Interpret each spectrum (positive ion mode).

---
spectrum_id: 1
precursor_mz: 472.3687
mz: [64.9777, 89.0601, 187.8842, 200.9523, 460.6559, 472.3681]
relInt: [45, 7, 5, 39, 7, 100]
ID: No confident match or formula. Eluted at 8.4 min.

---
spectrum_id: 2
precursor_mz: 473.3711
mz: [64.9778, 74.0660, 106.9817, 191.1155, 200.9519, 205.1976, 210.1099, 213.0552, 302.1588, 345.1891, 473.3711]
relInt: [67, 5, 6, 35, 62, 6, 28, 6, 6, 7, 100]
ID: Unknown. Eluted at 8.2 min.

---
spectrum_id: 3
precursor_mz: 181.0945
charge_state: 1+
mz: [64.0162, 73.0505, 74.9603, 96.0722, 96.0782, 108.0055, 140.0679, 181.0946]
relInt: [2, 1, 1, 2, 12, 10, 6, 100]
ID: C7H14N2NaO2+; most likely C7H14N2O2 as [M+Na]+. No structure assigned. Eluted at 11.8 min.
Annotated peaks: 181.0946 = C7H14N2NaO2+ (precursor); 140.0679 = C5H11NNaO2+; 108.0055 = C3H3NNaO2+; 96.0782 = C4H11NNa+; 64.0162 = C2H3NNa+
Chance of each structure for C7H14N2O2 [M+Na]+: N-(diethylcarbamoyl)acetamide, CCN(CC)C(=O)NC(C)=O, p=0.14; none of these, p=0.86

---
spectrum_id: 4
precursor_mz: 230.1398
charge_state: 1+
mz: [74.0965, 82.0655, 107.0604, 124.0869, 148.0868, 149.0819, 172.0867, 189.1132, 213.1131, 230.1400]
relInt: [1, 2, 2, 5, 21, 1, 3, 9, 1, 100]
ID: Ion formula C12H16N5+; adduct and structure open. Likely class: Diazines. Eluted at 11.8 min.
Annotated peaks: 230.1400 = C12H16N5+ (precursor); 189.1132 = C10H13N4+; 172.0867 = C10H10N3+; 149.0819 = C7H9N4+; 148.0868 = C8H10N3+; 124.0869 = C6H10N3+; 107.0604 = C6H7N2+; 82.0655 = C5H8N+; 74.0965 = C4H12N+

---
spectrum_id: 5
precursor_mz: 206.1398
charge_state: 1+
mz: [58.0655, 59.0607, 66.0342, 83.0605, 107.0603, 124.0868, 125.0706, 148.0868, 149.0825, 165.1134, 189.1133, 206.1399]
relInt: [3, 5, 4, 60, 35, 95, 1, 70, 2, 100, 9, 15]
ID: Ion formula C10H16N5+; adduct and structure open. Eluted at 11.8 min.
Annotated peaks: 206.1399 = C10H16N5+ (precursor); 189.1133 = C10H13N4+; 165.1134 = C8H13N4+; 148.0868 = C8H10N3+; 124.0868 = C6H10N3+; 107.0603 = C6H7N2+; 83.0605 = C4H7N2+; 59.0607 = C2H7N2+

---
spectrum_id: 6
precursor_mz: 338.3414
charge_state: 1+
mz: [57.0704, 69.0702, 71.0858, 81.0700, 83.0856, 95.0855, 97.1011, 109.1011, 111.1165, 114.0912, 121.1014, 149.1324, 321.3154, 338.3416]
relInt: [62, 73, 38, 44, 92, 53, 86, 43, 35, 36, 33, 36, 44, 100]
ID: FA 22:1 amide, C22H43NO, [M+H]+ (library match). Belongs to fatty acid amide. Eluted at 9.1 min.
Annotated peaks: 338.3416 = C22H44NO+ (precursor); 321.3154 = C22H41O+; 149.1324 = C11H17+; 121.1014 = C9H13+; 114.0912 = C6H12NO+; 111.1165 = C8H15+; 109.1011 = C8H13+; 97.1011 = C7H13+; 95.0855 = C7H11+; 83.0856 = C6H11+; 81.0700 = C6H9+; 71.0858 = C5H11+; 69.0702 = C5H9+; 57.0704 = C4H9+

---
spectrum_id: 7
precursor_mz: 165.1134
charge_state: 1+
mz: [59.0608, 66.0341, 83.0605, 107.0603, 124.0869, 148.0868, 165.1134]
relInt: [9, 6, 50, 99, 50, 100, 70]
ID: Ion formula C8H13N4+; adduct and structure open. Eluted at 11.8 min.
Annotated peaks: 165.1134 = C8H13N4+ (precursor); 148.0868 = C8H10N3+; 124.0869 = C6H10N3+; 107.0603 = C6H7N2+; 83.0605 = C4H7N2+; 66.0341 = C4H4N+; 59.0608 = C2H7N2+

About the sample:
Source given for the study: environmental samples
Acquired on: Q Exactive
Study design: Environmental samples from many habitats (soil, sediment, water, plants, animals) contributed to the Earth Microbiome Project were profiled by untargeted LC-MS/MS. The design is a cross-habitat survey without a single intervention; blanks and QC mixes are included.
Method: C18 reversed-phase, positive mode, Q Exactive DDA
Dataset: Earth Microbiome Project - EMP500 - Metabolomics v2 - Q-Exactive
